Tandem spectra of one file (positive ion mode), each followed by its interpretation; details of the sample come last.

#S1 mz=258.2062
57.0705 : 30 (C4H9+); 67.0547 : 1 (C5H7+ loss of C9H21NO3); 86.0969 : 100 (C5H12N+ loss of C9H16O3); 109.1014 : 3 (C8H13+ loss of C6H15NO3); 127.1119 : 6 (C8H15O+ loss of C6H13NO2); 132.1019 : 47 (C6H14NO2+ loss of C8H14O)
Interpretation: Leu-C8:0, C14H27NO3, [M+H]+, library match (level 2). SMILES CCCCCCCC(=O)NC(CC(C)C)C(=O)O Regioisomers cannot be ruled out by MS2. Observed at 302 s.

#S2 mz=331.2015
57.0705 : 15 (C4H9+ (piece *CCCC)); 74.0969 : 3; 98.9845 : 4; 109.1010 : 2 (C8H13+); 113.0759 : 2; 127.1119 : 2 (C8H15O+ (piece *C(=O)CCCCCCC)); 130.0649 : 5 (C9H8N+ indolylmethyl (quinolinium)); 132.0808 : 2 (C9H10N+ (piece *Cc1c[nH]c2ccccc12)); 133.8840 : 2; 144.0808 : 4 (C10H10N+ loss of C9H17NO3);
146.0599 : 21 (C9H8NO+ loss of C10H19NO2); 159.0916 : 44 (C10H11N2+ tryptophan immonium); 170.0608 : 3 (C11H8NO+ loss of C8H19NO2); 187.0862 : 2 (C11H11N2O+ loss of C8H16O2); 188.0705 : 100 (C11H10NO2+ (piece *C(Cc1c[nH]c2ccccc12)C(=O)O)); 205.0970 : 16 (C11H13N2O2+ (piece *NC(Cc1c[nH]c2ccccc12)C(=O)O)); 285.1953 : 2 (C18H25N2O+ loss of CH2O2); 303.3080 : 2
Interpretation: Putatively Trp-C8:0 (C19H26N2O3, [M+H]+): O=C(O)C(Cc1c[nH]c2ccccc12)NC(=O)CCCCCCC. Observed at 303 s.

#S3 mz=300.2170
56.0501 : 19 (C3H6N+); 65.0639 : 5; 69.0702 : 9 (C5H9+); 73.9716 : 5; 74.0605 : 56 (C3H8NO+); 81.0701 : 9 (C6H9+); 83.0855 : 6 (C6H11+); 95.0858 : 6 (C7H11+); 102.0554 : 57 (C4H8NO2+ loss of C12H22O2); 120.0657 : 100 (C4H10NO3+ loss of C12H20O);
121.1008 : 7 (C9H13+ loss of C7H17NO4); 224.8665 : 14; 261.8750 : 5
Interpretation: Ion C16H30NO4+, likely [M+H]+ of C16H29NO4; structure open. Observed at 303 s.

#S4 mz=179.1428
57.0705 : 4 (C4H9+ loss of C8H10O); 59.0497 : 4 (C3H7O+ loss of C9H12); 67.0548 : 17 (C5H7+ loss of C7H12O); 81.0703 : 12 (C6H9+ loss of C6H10O); 83.0493 : 6 (C5H7O+ loss of C7H12); 95.0495 : 57 (C6H7O+ loss of C6H12); 95.0861 : 21 (C7H11+ loss of C5H8O); 109.0648 : 18 (C7H9O+ loss of C5H10); 119.0855 : 10 (C9H11+ loss of C3H8O); 121.1014 : 5 (C9H13+ loss of C3H6O);
123.0804 : 23 (C8H11O+ loss of C4H8); 135.1161 : 6 (C10H15+ loss of C2H4O); 137.0963 : 8 (C9H13O+ loss of C3H6); 137.1327 : 5 (C10H17+ loss of C2H2O); 161.0959 : 5; 161.1326 : 7 (C12H17+ loss of H2O); 179.1429 : 100 (precursor)
Interpretation: Composition C12H19O+; not identified further. Observed at 303 s.

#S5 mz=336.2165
57.0705 : 5 (C4H9+ (piece *CCCC)); 67.0548 : 1 (C5H7+); 71.0861 : 8 (C5H11+ (piece *CCCCC)); 81.0703 : 3 (C6H9+); 85.1017 : 4 (C6H13+ (piece *CCCCCC)); 91.0548 : 3 (C7H7+ benzyl/tropylium); 95.0859 : 4 (C7H11+); 119.0492 : 8 (C8H7O+); 123.0441 : 11 (C7H7O2+); 136.0756 : 100 (C8H10NO+ tyrosine immonium);
147.0438 : 7 (C9H7O2+ loss of C10H23NO2); 155.1427 : 2 (C10H19O+ (piece *C(=O)CCCCCCCCC)); 165.0545 : 53 (C9H9O3+ (piece *C(Cc1ccc(O)cc1)C(=O)O)); 182.0811 : 44 (C9H12NO3+ (piece *NC(Cc1ccc(O)cc1)C(=O)O)); 273.1841 : 1
Interpretation: C10:0 N-Acyl Tyrosine, C19H29NO4, [M+H]+, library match (level 2). SMILES CCCCCCCCCC(=O)NC(Cc1ccc(O)cc1)C(=O)O. Compound class: Organic acids and derivatives > Carboxylic acids and derivatives. Observed at 304 s.

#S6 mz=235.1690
57.0341 : 17 (C3H5O+ loss of C12H18O); 57.0705 : 100 (C4H9+ loss of C11H14O2); 69.0343 : 3; 81.0709 : 3; 93.0700 : 4 (C7H9+ loss of C8H14O2); 95.0862 : 5 (C7H11+ loss of C8H12O2); 119.0857 : 4 (C9H11+ loss of C6H12O2); 121.1013 : 22 (C9H13+ loss of C6H10O2); 133.1016 : 4 (C10H13+ loss of C5H10O2); 135.1170 : 8 (C10H15+ loss of C5H8O2);
149.0961 : 6 (C10H13O+ loss of C5H10O); 151.0750 : 7 (C9H11O2+ loss of C6H12); 161.0593 : 7; 161.1321 : 6 (C12H17+ loss of C3H6O2); 162.0674 : 4; 163.1118 : 5 (C11H15O+ loss of C4H8O); 175.1125 : 3; 179.0701 : 33; 179.1067 : 13 (C11H15O2+ loss of C4H8); 179.1425 : 38 (C12H19O+ loss of C3H4O);
189.1267 : 4 (C13H17O+ loss of C2H6O); 189.1632 : 4; 217.1221 : 10; 217.1586 : 10 (C15H21O+ loss of H2O); 224.1915 : 7; 235.1689 : 90 (precursor)
Interpretation: Ion C15H23O2+, likely [M+H]+ of C15H22O2; structure open. Observed at 304 s.

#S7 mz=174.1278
57.0341 : 2; 118.0649 : 11 (C8H8N+ loss of C4H8); 132.0808 : 24 (C9H10N+ loss of C3H6); 144.0806 : 2 (C10H10N+ loss of C2H6); 145.0882 : 5 (C10H11N+•); 146.0962 : 3; 158.0966 : 3 (C11H12N+ loss of CH4); 159.1042 : 7 (C11H13N+•); 174.1276 : 100 (precursor)
Interpretation: Neutral formula C12H15N ([M+H]+); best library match 2,2,4-Trimethyl-1,2-dihydroquinoline, SMILES CC1=CC(C)(C)Nc2ccccc21. Class: Quinolines and derivatives. Observed at 305 s.

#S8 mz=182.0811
80.9093 : 3; 91.0546 : 11 (C7H7+ loss of C2H5NO3); 95.0493 : 4 (C6H7O+ loss of C3H5NO2); 119.0494 : 30 (C8H7O+ loss of CH5NO2); 123.0442 : 50 (C7H7O2+ loss of C2H5NO); 136.0756 : 100 (C8H10NO+ loss of CH2O2); 139.9814 : 3; 147.0439 : 18 (C9H7O2+ loss of H2O + NH3); 165.0546 : 34 (C9H9O3+ loss of NH3); 182.0810 : 4 (precursor)
Interpretation: Neutral formula C9H11NO3 ([M+H]+); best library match Tyrosine, SMILES NC(Cc1ccc(O)cc1)C(=O)O. Co-elutes with S5, which gives this ion as a fragment: possibly formed in the source. Observed at 305 s.

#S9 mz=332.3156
57.0705 : 6 (C4H9+); 58.0654 : 1; 70.0657 : 9 (C4H8N+); 71.0861 : 4 (C5H11+); 83.0756 : 1; 85.1013 : 1; 88.0761 : 24 (C4H10NO+); 102.0917 : 14 (C5H12NO+); 132.1012 : 1; 146.1172 : 1;
150.1122 : 1; 224.8674 : 1; 226.2523 : 2; 244.2637 : 1; 270.2787 : 71 (C17H36NO+ loss of C2H6O2); 296.2758 : 2; 314.3058 : 6 (C19H40NO2+ loss of H2O); 314.3434 : 1; 332.3156 : 100 (precursor)
Interpretation: Ion C19H42NO3+, likely [M+H]+ of C19H41NO3; structure open. Likely class: Organonitrogen compounds. Observed at 307 s.
Ranked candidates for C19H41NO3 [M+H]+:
CCCCCCCCCCCCCN(CCO)CCOCCO (in silico): 0.20
other: 0.80

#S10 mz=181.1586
55.0549 : 6 (C4H7+ loss of C8H14O); 57.0706 : 8 (C4H9+ loss of C8H12O); 69.0704 : 10 (C5H9+ loss of C7H12O); 81.0702 : 8 (C6H9+ loss of C6H12O); 83.0496 : 7 (C5H7O+ loss of C7H14); 97.0652 : 100 (C6H9O+ loss of C6H12); 97.1016 : 11 (C7H13+ loss of C5H8O); 107.0858 : 10 (C8H11+ loss of C4H10O); 111.0808 : 47 (C7H11O+ loss of C5H10); 121.1015 : 12 (C9H13+ loss of C3H8O);
123.1164 : 7 (C9H15+ loss of C3H6O); 125.0960 : 15 (C8H13O+ loss of C4H8); 139.1111 : 6 (C9H15O+ loss of C3H6); 153.1383 : 34; 181.1583 : 90 (precursor)
Interpretation: Composition C12H21O+; not identified further. Likely class: Organooxygen compounds. Observed at 310 s.

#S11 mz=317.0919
243.0903 : 10; 247.9691 : 4; 271.0869 : 36 (C18H11N2O+ loss of CH2O2); 289.0970 : 100 (C18H13N2O2+ loss of CO); 317.0902 : 36 (precursor)
Interpretation: Ion C19H13N2O3+, likely [M+H]+ of C19H12N2O3; structure open. Observed at 311 s.
Ranked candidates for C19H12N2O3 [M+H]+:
1-benzoyl-9H-pyrido[3,4-b]indole-3-carboxylic acid, O=C(O)c1cc2c([nH]c3ccccc32)c(C(=O)c2ccccc2)n1: 0.44
O=Cc1c2[nH]c3ccc(O)cc3c2cc2[nH]c3ccc(O)cc3c12: 0.07
O=Cc1c2[nH]c3ccc(O)cc3c2cc2[nH]c3c(O)cccc3c12: 0.07
O=Cc1c2[nH]c3c(O)cccc3c2cc2[nH]c3ccc(O)cc3c12: 0.05
other: 0.37

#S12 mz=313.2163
135.1160 : 8 (C10H15+ loss of C11H14O2); 145.1014 : 13 (C11H13+ loss of C10H16O2); 159.1168 : 68 (C12H15+ loss of C9H14O2); 185.1693 : 6; 224.8659 : 17; 245.1499 : 6; 293.1896 : 6; 298.1919 : 6; 313.2154 : 100 (precursor)
Interpretation: Composition C21H29O2+; not identified further. Observed at 311 s.
Ranked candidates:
Dehydroepiandrosterone acetate, CC(=O)OC1CCC2(C)C(=CCC3C4CCC(=O)C4(C)CCC32)C1 as [M+H-H2O]+: 0.16
Bezisterim, C#CC1(O)CCC2C3C(O)C=C4CC(O)CCC4(C)C3CCC21C as [M+H-H2O]+: 0.14
CC(=O)OC1CCC2C3CCc4cc(C)ccc4C3CCC12C as [M+H]+: 0.08
other: 0.62

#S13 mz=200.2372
55.9735 : 6; 57.0705 : 100 (C4H9+ loss of C9H21N); 71.0861 : 74 (C5H11+ loss of C8H19N); 74.0969 : 23 (C4H12N+ loss of C9H18); 75.1005 : 8; 85.1015 : 22 (C6H13+ loss of C7H17N); 100.0756 : 6; 200.2373 : 77 (precursor)
Interpretation: Composition C13H30N+; not identified further. Likely class: Organonitrogen compounds. Observed at 312 s.

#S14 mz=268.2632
56.0502 : 1; 57.0706 : 5 (C4H9+); 58.0657 : 3 (C3H8N+); 67.0638 : 1; 67.0674 : 1; 70.0659 : 3 (C4H8N+ loss of C13H26O); 71.0861 : 4 (C5H11+ loss of C12H23NO); 72.0814 : 1; 74.0971 : 1; 85.1014 : 1 (C6H13+ loss of C11H21NO);
86.0605 : 16 (C4H8NO+ loss of C13H26); 100.0760 : 32 (C5H10NO+ loss of C12H24); 223.2448 : 1; 223.2658 : 1; 268.2631 : 100 (precursor)
Interpretation: Composition C17H34NO+; not identified further. Observed at 312 s.

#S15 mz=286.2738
57.0705 : 5 (C4H9+); 58.0658 : 3; 67.0638 : 1; 70.0657 : 2; 71.0861 : 4; 72.0814 : 2; 85.1016 : 2; 86.0605 : 17 (C4H8NO+); 100.0760 : 24 (C5H10NO+ loss of C12H26O); 104.0709 : 2;
118.0864 : 4; 226.2530 : 2; 268.2364 : 1; 268.2630 : 100 (C17H34NO+ loss of H2O); 286.2748 : 31 (precursor)
Interpretation: Ion C17H36NO2+, likely [M+H]+ of C17H35NO2; structure open. Observed at 313 s.

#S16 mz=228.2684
57.0706 : 41 (C4H9+ loss of C11H25N); 67.0641 : 5; 71.0860 : 26 (C5H11+ loss of C10H23N); 85.1012 : 13 (C6H13+ loss of C9H21N); 94.0810 : 6; 95.0860 : 6; 109.1016 : 8; 116.1070 : 7; 155.8962 : 5; 178.8595 : 5;
228.2676 : 100 (precursor)
Interpretation: Composition C15H34N+; not identified further. Observed at 318 s.

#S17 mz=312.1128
65.0870 : 1; 74.0969 : 3; 141.1750 : 2; 167.0600 : 7 (C11H7N2+ loss of C9H7NO); 185.0708 : 100 (C11H9N2O+ loss of C9H5N); 196.0100 : 1; 213.0657 : 34; 222.7902 : 6; 312.1129 : 27 (precursor)
Interpretation: Ion C20H14N3O+, likely [M+H]+ of C20H13N3O; structure open. Observed at 319 s.
Ranked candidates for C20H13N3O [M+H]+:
(1H-Indol-3-yl)(9H-pyrido[3,4-b]indol-1-yl)methanone, O=C(c1c[nH]c2ccccc12)c1nccc2c1[nH]c1ccccc12: 0.16
Marinoquinoline F, O=C(c1c[nH]c2ccccc12)c1nc2ccccc2c2cc[nH]c12: 0.10
other: 0.74

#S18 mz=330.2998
57.0704 : 6 (C4H9+); 70.0656 : 8 (C4H8N+); 71.0859 : 3; 87.0445 : 100 (C4H7O2+); 88.0763 : 18 (C4H10NO+); 102.0914 : 8 (C5H12NO+); 219.9496 : 5; 219.9755 : 13; 244.2628 : 6 (C15H34NO+ loss of C4H6O2); 270.2785 : 64 (C17H36NO+ loss of C2H4O2);
303.0447 : 3; 330.3006 : 61 (precursor)
Interpretation: Composition C19H40NO3+; not identified further. Observed at 321 s.
Ranked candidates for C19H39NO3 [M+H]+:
CCCCCCCCCCCCCN(CCO)CCOC(C)=O (in silico): 0.14
other: 0.86

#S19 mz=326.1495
69.0704 : 3; 167.0599 : 3; 185.0707 : 62 (C11H9N2O+ loss of C7H11NO2); 212.0813 : 9 (C12H10N3O+ loss of C6H10O2); 213.0656 : 42 (C12H9N2O2+ loss of C6H11NO); 221.0766 : 2; 224.0820 : 3; 262.1330 : 4 (C17H16N3+ loss of CH2O2 + H2O); 280.1440 : 100 (C17H18N3O+ loss of CH2O2); 326.1492 : 16 (precursor)
Interpretation: Ion C18H20N3O3+, likely [M+H]+ of C18H19N3O3; structure open. Observed at 321 s.
Ranked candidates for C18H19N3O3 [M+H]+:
CCC(C)C(NC(=O)c1cc2c(cn1)[nH]c1ccccc12)C(=O)O: 0.05
CC(C)CC(NC(=O)c1nccc2c1[nH]c1ccccc12)C(=O)O (in silico): 0.04
CC(C)CC(NC(=O)c1cc2c(cn1)[nH]c1ccccc12)C(=O)O: 0.03
other: 0.88

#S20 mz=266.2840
67.0546 : 5 (C5H7+ loss of C13H29N); 69.0704 : 2 (C5H9+ loss of C13H27N); 81.0702 : 7 (C6H9+ loss of C12H27N); 83.0858 : 5 (C6H11+ loss of C12H25N); 95.0859 : 11 (C7H11+ loss of C11H25N); 97.1015 : 2 (C7H13+ loss of C11H23N); 109.1012 : 5 (C8H13+ loss of C10H23N); 131.0945 : 2; 133.8720 : 2; 266.2839 : 100 (precursor)
Interpretation: Composition C18H36N+; not identified further. Observed at 321 s.

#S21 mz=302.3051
57.0705 : 19 (C4H9+); 60.0451 : 17; 70.0658 : 12; 71.0862 : 10 (C5H11+); 79.8792 : 2; 85.1015 : 7 (C6H13+); 88.0395 : 6; 88.0762 : 48; 102.0914 : 4; 106.0501 : 32;
106.0865 : 25; 156.9286 : 2; 217.9200 : 8; 217.9468 : 15; 240.2676 : 3; 241.2159 : 10; 284.2928 : 9; 302.3049 : 100 (precursor)
Interpretation: Composition C18H40NO2+; not identified further. Likely class: Fatty Acyls. Observed at 323 s.

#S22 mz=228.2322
57.0705 : 26 (C4H9+ loss of C10H21NO); 67.0548 : 4 (C5H7+ loss of C9H23NO); 71.0861 : 14 (C5H11+ loss of C9H19NO); 85.1013 : 8 (C6H13+ loss of C8H17NO); 116.1068 : 4 (C6H14NO+ loss of C8H16); 228.2317 : 100 (precursor)
Interpretation: Ion C14H30NO+, likely [M+H]+ of C14H29NO; structure open. Observed at 324 s.
Ranked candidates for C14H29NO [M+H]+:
Tetradecanamide, CCCCCCCCCCCCCC(N)=O: 0.20
NN-Dimethyllauramide, CCCCCCCCCCCC(=O)N(C)C: 0.09
N-ethyldodecanamide, CCCCCCCCCCCC(=O)NCC: 0.03
other: 0.68

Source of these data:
Species: Bacillus subtilis
Acquired on: Q Exactive HF
Preparation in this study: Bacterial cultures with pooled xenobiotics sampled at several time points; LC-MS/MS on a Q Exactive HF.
This injection: time: time point 3; method: Q Exactive HF
Title: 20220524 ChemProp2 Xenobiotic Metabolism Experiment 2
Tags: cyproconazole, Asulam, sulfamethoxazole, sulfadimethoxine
